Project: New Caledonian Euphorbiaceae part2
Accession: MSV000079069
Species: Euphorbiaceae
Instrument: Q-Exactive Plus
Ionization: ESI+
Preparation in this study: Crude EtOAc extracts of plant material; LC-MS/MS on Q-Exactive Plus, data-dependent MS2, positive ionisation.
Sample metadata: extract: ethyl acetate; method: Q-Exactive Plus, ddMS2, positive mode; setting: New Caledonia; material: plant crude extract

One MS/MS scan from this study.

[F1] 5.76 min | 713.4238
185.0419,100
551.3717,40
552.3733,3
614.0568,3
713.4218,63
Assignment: Unassigned.
